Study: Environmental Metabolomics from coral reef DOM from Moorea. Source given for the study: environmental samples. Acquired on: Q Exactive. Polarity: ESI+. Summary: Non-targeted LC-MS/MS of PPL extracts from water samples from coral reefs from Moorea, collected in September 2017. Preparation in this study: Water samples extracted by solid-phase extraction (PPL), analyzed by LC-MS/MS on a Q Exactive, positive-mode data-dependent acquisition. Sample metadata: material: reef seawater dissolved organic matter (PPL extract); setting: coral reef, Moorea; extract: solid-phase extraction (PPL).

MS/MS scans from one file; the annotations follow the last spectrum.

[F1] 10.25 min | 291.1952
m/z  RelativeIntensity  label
81.0701  13  C6H9+
95.0856  6  C7H11+
107.0856  3
109.0649  6  C7H9O+
111.0441  13  C6H7O2+
125.0598  4
133.1012  3
135.1169  3
137.0598  100  C8H9O2+
147.1169  6  C11H15+
149.0963  3
149.1326  4
151.0754  3
161.0961  5  C11H13O+
161.1326  4
163.1119  3
175.1119  5  C12H15O+
217.1952  5  C16H25+ (C2H2O3 lost)
227.1795  3
245.1900  7  C17H25O+ (CH2O2 lost)
263.2003  4
291.1975  8  C18H27O3+ precursor
[F2] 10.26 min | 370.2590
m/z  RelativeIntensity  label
81.0701  7  C6H9+
93.0699  5  C7H9+
95.0855  6  C7H11+
97.0648  4  C6H9O+
107.0856  5  C8H11+
111.0804  5  C7H11O+
118.0862  4
131.0855  4  C10H11+
135.0804  5  C9H11O+
137.0598  32  C8H9O2+
145.1012  4  C11H13+
157.1012  4  C12H13+
159.1169  5  C12H15+
161.1325  10  C12H17+
171.1169  4  C13H15+
173.1326  7  C13H17+
205.1224  4
239.1795  7  C18H23+
257.1899  4  C18H25O+
267.1743  8  C19H23O+
285.1848  14  C19H25O2+ (CH11NO3 lost)
303.1951  100  C19H27O3+ (CH9NO2 lost)
[F3] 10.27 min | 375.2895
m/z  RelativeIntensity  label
79.0544  5  C6H7+
81.0700  8  C6H9+
93.0699  8  C7H9+
95.0855  14  C7H11+
105.0699  5  C8H9+
107.0856  12  C8H11+
109.1013  6  C8H13+
119.0856  9  C9H11+
121.1012  8  C9H13+
123.0805  7  C8H11O+
133.1012  7  C10H13+
147.1169  6  C11H15+
149.0963  5  C10H13O+
161.1326  8  C12H17+
163.1482  5  C12H19+
165.1275  9  C11H17O+
173.1326  10  C13H17+
179.1431  7  C12H19O+
191.1431  11  C13H19O+
339.2685  18  C24H35O+ (2 H2O lost)
357.2792  100  C24H37O2+ (H2O lost)
375.2874  13  C24H39O3+ precursor
[F4] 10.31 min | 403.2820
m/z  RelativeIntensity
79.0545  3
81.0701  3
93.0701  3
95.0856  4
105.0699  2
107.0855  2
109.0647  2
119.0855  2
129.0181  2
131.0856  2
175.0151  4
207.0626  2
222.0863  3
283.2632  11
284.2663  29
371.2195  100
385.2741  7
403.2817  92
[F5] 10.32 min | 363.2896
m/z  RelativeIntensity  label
81.0711  8
83.0867  4
91.0553  6
93.0711  9
95.0867  15
105.0699  5  C8H9+
107.0856  7  C8H11+
109.1012  7  C8H13+
119.0856  9  C9H11+
121.1012  6  C9H13+
133.1012  11  C10H13+
135.0805  7  C9H11O+
147.1169  6  C11H15+
149.0963  4  C10H13O+
151.1119  10  C10H15O+
155.1068  8  C9H15O2+
175.1483  6  C13H19+
179.1432  5  C12H19O+
191.1432  9  C13H19O+
317.2837  17  C22H37O+ (CH2O2 lost)
345.2792  100  C23H37O2+ (H2O lost)
363.2879  41  C23H39O3+ precursor
[F6] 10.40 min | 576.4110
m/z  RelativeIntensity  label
79.0545  10  C6H7+
81.0700  16  C6H9+
87.0442  10  C4H7O2+
89.0598  52  C4H9O2+
93.0700  15  C7H9+
95.0855  12  C7H11+
105.0700  14  C8H9+
109.1011  10  C8H13+
117.0699  9  C9H9+
119.0856  12  C9H11+
121.0649  13  C8H9O+
133.0861  34  C6H13O3+
147.0808  13  C10H11O+
165.0914  13  C10H13O2+
233.1908  12  C16H25O+
270.3155  100  C18H40N+
271.3192  13
277.2166  15  C18H29O2+
391.3116  12
450.9490  6
480.9587  28
512.9856  13
[F7] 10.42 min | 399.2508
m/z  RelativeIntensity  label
83.0857  26  C6H11+
98.9842  16  H4O4P+
101.0962  36  C6H13O+ (piece *CCOCCCC)
124.9998  6  C2H6O4P+
143.0105  16  C2H8O5P+
199.0730  100  C6H16O5P+
225.0888  2  C8H18O5P+
243.0992  3  C8H20O6P+
299.1615  37  C12H28O6P+ (piece *OP(=O)(OCCOCCCC)OCCOCCCC)
399.2510  25  C18H40O7P+ precursor
[F8] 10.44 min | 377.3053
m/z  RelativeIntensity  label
81.0692  5  C6H9+
93.0699  3
95.0856  7  C7H11+
107.0856  5  C8H11+
109.1013  4
119.0856  8  C9H11+
121.1013  5  C9H13+
123.0805  4  C8H11O+
133.1012  6  C10H13+
135.0805  3
147.1169  4  C11H15+
149.0963  4
161.1326  6  C12H17+
163.1482  4
165.1275  5  C11H17O+
175.1483  6  C13H19+
179.1431  6  C12H19O+
191.1431  7  C13H19O+
313.2887  3
331.2995  40  C23H39O+ (CH2O2 lost)
359.2949  100  C24H39O2+ (H2O lost)
377.3045  12  C24H41O3+ precursor
[F9] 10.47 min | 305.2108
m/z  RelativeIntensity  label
81.0700  13  C6H9+
93.0699  3
95.0855  8  C7H11+
107.0855  4
109.0648  7  C7H9O+
109.1012  5  C8H13+
111.0440  13  C6H7O2+
121.1011  4
125.0597  5  C7H9O2+
133.1011  4
137.0597  100  C8H9O2+
147.1168  5  C11H15+
149.0961  3
149.1325  4
161.0961  6  C11H13O+
161.1324  5  C12H17+
175.1118  5  C12H15O+
231.2106  4  C17H27+ (C2H2O3 lost)
241.1950  3
259.2055  6  C18H27O+ (CH2O2 lost)
277.2159  4
305.2146  8  C19H29O3+ precursor
[F10] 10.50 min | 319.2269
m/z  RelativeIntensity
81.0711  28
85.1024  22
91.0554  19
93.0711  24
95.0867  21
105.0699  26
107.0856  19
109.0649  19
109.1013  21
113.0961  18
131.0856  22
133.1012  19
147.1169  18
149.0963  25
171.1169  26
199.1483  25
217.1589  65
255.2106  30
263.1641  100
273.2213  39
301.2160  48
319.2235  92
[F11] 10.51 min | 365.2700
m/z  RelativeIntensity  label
79.0545  36  C6H7+
81.0701  75  C6H9+
91.0542  32  C7H7+
93.0700  47  C7H9+
95.0493  26  C6H7O+
95.0856  100  C7H11+
105.0699  34  C8H9+
107.0492  25  C7H7O+
107.0856  38  C8H11+
109.1013  40  C8H13+
119.0856  44  C9H11+
121.0650  22  C8H9O+
121.1012  31  C9H13+
131.0856  33  C10H11+
133.1015  28  C10H13+
135.0804  24  C9H11O+
137.0598  27  C8H9O2+
145.1014  23  C11H13+
191.1432  23  C13H19O+
315.1951  24
329.2463  35  C22H33O2+ (2 H2O lost)
347.2581  25  C22H35O3+ (H2O lost)
[F12] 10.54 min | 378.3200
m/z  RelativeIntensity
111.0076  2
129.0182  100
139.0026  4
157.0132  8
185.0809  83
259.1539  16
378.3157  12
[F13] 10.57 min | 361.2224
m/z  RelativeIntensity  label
81.0701  3
93.0700  2
95.0856  2
105.0699  2
107.0856  2
111.0077  2
119.0856  2
121.0649  4
129.0183  100  C5H5O4+
139.0026  4
149.0597  2
157.0134  8  C6H5O5+
165.0913  4
185.0810  51  C9H13O4+
217.1227  2
233.1174  2
329.1749  6
329.2457  2
[F14] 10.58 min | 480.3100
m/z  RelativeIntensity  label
79.0544  2
81.0701  4  C6H9+
83.0857  5  C6H11+
91.0542  2
93.0699  4  C7H9+
95.0856  4  C7H11+
97.1012  4  C7H13+
107.0855  3
109.1013  2
121.1012  4
129.0548  2
130.0652  10  C9H8N+
135.1168  3
186.1278  11  C13H16N+
265.2527  4
294.1853  3
308.2944  17  C20H38NO+
339.2898  100  C21H39O3+
408.2536  4
419.2545  3
462.3018  3
480.3143  6  C23H47NO7P+ precursor
[F15] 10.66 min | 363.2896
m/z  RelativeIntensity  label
81.0700  5  C6H9+
93.0698  3
95.0855  7  C7H11+
107.0855  5  C8H11+
119.0855  6  C9H11+
121.1011  5  C9H13+
123.0804  6  C8H11O+
133.1011  5  C10H13+
135.0804  3
135.1167  4  C10H15+
147.1168  4
149.0961  3
161.1324  5  C12H17+
163.1481  3
165.1274  4  C11H17O+
175.1481  4  C13H19+
179.1429  5  C12H19O+
191.1429  6  C13H19O+
285.2573  3
303.2677  37  C21H35O+ (C2H4O2 lost)
331.2629  100  C22H35O2+ (CH4O lost)
363.2892  17  C23H39O3+ precursor
[F16] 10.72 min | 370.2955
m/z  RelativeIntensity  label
81.0701  2
85.1013  26  C6H13+
89.0598  31
91.0541  3
93.0699  10  C7H9+
95.0491  3
118.0863  4
121.0648  76  C8H9O+
133.0860  22
139.0755  9  C8H11O2+
147.0806  5  C10H11O+
165.0912  58  C10H13O2+
183.1023  2
209.1172  5
227.1280  100  C12H19O4+
[F17] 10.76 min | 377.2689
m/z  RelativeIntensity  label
79.0544  64  C6H7+
81.0700  89  C6H9+
91.0542  68  C7H7+
93.0699  100  C7H9+
95.0491  31  C6H7O+
95.0856  86  C7H11+
105.0699  55  C8H9+
107.0856  76  C8H11+
109.1012  40  C8H13+
119.0856  95  C9H11+
121.1012  68  C9H13+
131.0856  54  C10H11+
133.1012  54  C10H13+
135.0805  34  C9H11O+
137.0960  55  C9H13O+
145.1012  32  C11H13+
147.1169  37  C11H15+
149.0962  40  C10H13O+
149.1326  35  C11H17+
161.1326  33  C12H17+
261.1849  89  C17H25O2+
377.2670  89  C23H37O4+ precursor
[F18] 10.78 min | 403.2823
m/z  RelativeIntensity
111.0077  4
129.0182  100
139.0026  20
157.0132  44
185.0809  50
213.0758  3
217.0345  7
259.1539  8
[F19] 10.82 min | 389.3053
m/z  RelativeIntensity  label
81.0701  9  C6H9+
93.0699  7  C7H9+
95.0856  12  C7H11+
105.0699  5  C8H9+
107.0856  10  C8H11+
109.1012  5  C8H13+
119.0855  8  C9H11+
121.1012  8  C9H13+
123.0804  8  C8H11O+
133.1012  7  C10H13+
135.0804  5  C9H11O+
147.1168  6  C11H15+
159.1169  5  C12H15+
161.1325  9  C12H17+
163.1483  6  C12H19+
165.1275  8  C11H17O+
173.1325  9  C13H17+
179.1431  8  C12H19O+
191.1430  11  C13H19O+
339.2684  16  C24H35O+ (CH6O2 lost)
357.2792  100  C24H37O2+ (CH4O lost)
389.3052  14  C25H41O3+ precursor
[F20] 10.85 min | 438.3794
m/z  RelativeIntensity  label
83.0857  4
85.1013  41  C6H13+
87.0441  3
89.0598  100
93.0699  2
97.1012  4
99.1168  4
107.0703  3
111.1169  5  C8H15+
113.1324  3
125.0961  2
127.1483  2
133.0860  77
151.0967  6  C6H15O4+
177.1124  14
195.1228  5  C8H19O5+
227.2008  2
239.1490  51  C10H23O6+
357.2791  5
421.3528  38  C23H49O6+ (NH3 lost)
[F21] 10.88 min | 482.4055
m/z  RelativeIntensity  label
85.1013  30  C6H13+
89.0598  100
95.0857  5  C7H11+
104.1069  4
111.1169  4  C8H15+
130.0652  14
133.0860  70
177.1123  22
186.1277  11  C13H16N+
195.1236  5  C8H19O5+
223.0636  8
225.0429  6
225.0623  7
227.0409  5
227.2011  11  C14H27O2+
283.1749  31  C12H27O7+
299.0588  7
300.1954  9
301.0592  15
357.0671  5
447.3491  5
465.3788  27  C25H53O7+ (NH3 lost)
[F22] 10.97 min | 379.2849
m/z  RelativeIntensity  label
79.0545  28  C6H7+
81.0701  72  C6H9+
91.0543  32  C7H7+
93.0699  52  C7H9+
95.0492  25  C6H7O+
95.0856  100  C7H11+
105.0699  25  C8H9+
107.0492  21  C7H7O+
107.0855  39  C8H11+
109.1013  34  C8H13+
119.0856  42  C9H11+
121.1012  35  C9H13+
123.0804  22  C8H11O+
131.0856  29  C10H11+
133.1012  37  C10H13+
135.0805  24  C9H11O+
137.0961  33  C9H13O+
145.1013  22  C11H13+
191.1432  21  C13H19O+
329.2476  41  C22H33O2+ (CH6O2 lost)
347.2584  29  C22H35O3+ (CH4O lost)
379.2829  35  C23H39O4+ precursor
[F23] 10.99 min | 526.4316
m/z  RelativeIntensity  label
81.0702  4  C6H9+
83.0857  3
85.1013  17  C6H13+
87.0442  4  C4H7O2+
89.0598  100
93.0700  3
95.0856  4  C7H11+
97.1013  3
99.1170  3
107.0857  3
113.1327  3
117.0910  3
133.0860  70
177.1124  20
183.2110  4
221.1385  3
227.2009  23  C14H27O2+
239.1489  4
283.1747  3
327.2011  24  C14H31O8+
447.3465  3
509.4067  11  C27H57O8+ (NH3 lost)
[F24] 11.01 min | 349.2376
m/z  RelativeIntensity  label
81.0699  40  C6H9+
93.0700  30  C7H9+
95.0857  42  C7H11+
97.0649  19  C6H9O+
105.0701  21  C8H9+
107.0856  41  C8H11+
111.0805  46  C7H11O+
119.0856  26  C9H11+
121.1012  25  C9H13+
123.0804  23  C8H11O+
125.0962  32  C8H13O+
133.1013  20  C10H13+
135.1171  20  C10H15+
143.0706  39  C7H11O3+
179.1430  48  C12H19O+
191.1067  77  C12H15O2+
219.1385  100  C14H19O2+
271.2054  20  C19H27O+ (C2H6O3 lost)
317.2110  94  C20H29O3+ (CH4O lost)
331.2263  35  C21H31O3+ (H2O lost)
331.2636  32
349.2380  60  C21H33O4+ precursor
[F25] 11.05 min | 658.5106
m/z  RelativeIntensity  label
83.0858  2  C6H11+
85.1014  15  C6H13+
87.0442  8  C4H7O2+
89.0599  100  C4H9O2+
97.1013  4  C7H13+
99.1167  2  C7H15+
107.0705  2  C4H11O3+
111.1171  3  C8H15+
117.0911  8  C6H13O2+
131.0704  3  C6H11O3+
133.0860  62  C6H13O3+
177.1123  21  C8H17O4+
183.2112  4
221.1381  3  C10H21O5+
227.2009  8
271.2629  4  C17H35O2+
315.2882  3  C19H39O3+
447.3470  3
459.2812  4
622.3688  10
641.4857  4  C33H69O11+ (NH3 lost)
658.5172  2  C33H72NO11+ precursor

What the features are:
F1 (291.1952): Ion formula C18H27O3+; adduct and structure open.
F2 (370.2590): Likely formula C20H32O5 ([M+NH4]+, ion C20H36NO5+).
F3 (375.2895): Ion formula C24H39O3+; adduct and structure open.
F4 (403.2820): Not annotated.
F5 (363.2896): Ion formula C23H39O3+; adduct and structure open.
F6 (576.4110): Ion formula C30H58NO9+; adduct and structure open.
F7 (399.2508): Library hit: Tri(butoxyethyl)phosphate; C18H39O7P; [M+H]+; O(CCOCCCC)P(=O)(OCCOCCCC)OCCOCCCC. Belongs to Organic acids and derivatives > Organic phosphoric acids and derivatives.
F8 (377.3053): Likely formula C24H40O3 ([M+H]+, ion C24H41O3+).
Chance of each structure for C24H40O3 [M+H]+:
CCCCCc1oc(C=CCCCCCCCCCCC(=O)O)c(C)c1C (in silico) 12%
none of these 88%
F9 (305.2108): Ion formula C19H29O3+; adduct and structure open.
F10 (319.2269): Unassigned.
F11 (365.2700): Likely formula C22H36O4 ([M+H]+, ion C22H37O4+).
F12 (378.3200): Unknown.
F13 (361.2224): Tributyl citrate, CCCCOC(=O)CC(O)(CC(=O)OCCCC)C(=O)OCCCC or a close isomer (C18H32O7, [M+H]+). Class: Carboxylic acids and derivatives.
Chance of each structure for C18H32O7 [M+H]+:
Tributyl citrate, CCCCOC(=O)CC(O)(CC(=O)OCCCC)C(=O)OCCCC 29%
tris(2-methylpropyl) 2-hydroxypropane-1,2,3-tricarboxylate, CC(C)COC(=O)CC(O)(CC(=O)OCC(C)C)C(=O)OCC(C)C 4%
none of these 67%
F14 (480.3100): [M+H]+ of LPE 18:1, C23H46NO7P (rule-based lipid annotation). The chain is known only by its carbons and double bonds.
F15 (363.2896): Ion formula C23H39O3+; adduct and structure open.
F16 (370.2955): Likely formula C21H36O4 ([M+NH4]+, ion C21H40NO4+). Class: Phenol ethers.
Chance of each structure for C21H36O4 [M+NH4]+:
CCCCCCC(C)(C)c1ccc(OCCOCCOCCO)cc1 29%
none of these 71%
F17 (377.2689): Likely formula C23H36O4 ([M+H]+, ion C23H37O4+).
F18 (403.2823): Unknown.
F19 (389.3053): Ion formula C25H41O3+; adduct and structure open.
F20 (438.3794): Likely formula C23H48O6 ([M+NH4]+, ion C23H52NO6+).
Chance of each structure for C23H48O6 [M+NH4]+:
2-[2-[2-[2-(2-tridecoxyethoxy)ethoxy]ethoxy]ethoxy]ethanol, CCCCCCCCCCCCCOCCOCCOCCOCCOCCO 30%
none of these 70%
F21 (482.4055): Likely formula C25H52O7 ([M+NH4]+, ion C25H56NO7+). Class: Organooxygen compounds.
Chance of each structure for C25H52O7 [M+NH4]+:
CCCCCCCCCCCCCOCCOCCOCCOCCOCCOCCO 30%
CC(C)CCCCCCCCCCOCCOCCOCCOCCOCCOCCO 9%
none of these 61%
F22 (379.2849): Likely formula C23H38O4 ([M+H]+, ion C23H39O4+).
F23 (526.4316): Likely formula C27H56O8 ([M+NH4]+, ion C27H60NO8+).
Chance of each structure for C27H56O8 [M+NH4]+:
CCCCCCCCCCCCCOCCOCCOCCOCCOCCOCCOCCO 45%
CC(C)CCCCCCCCCCOCCOCCOCCOCCOCCOCCOCCO 6%
none of these 49%
F24 (349.2376): Ion formula C21H33O4+; adduct and structure open.
F25 (658.5106): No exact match. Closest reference: Polidocanol, CCCCCCCCCCCCOCCOCCOCCOCCOCCOCCOCCOCCOCCO ([M+NH4]+ 600.4681), shifted by +58.0419 (+C3H6O). 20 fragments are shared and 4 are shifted. Likely C33H68O11, observed as [M+NH4]+. Treat the relationship as a lead only.
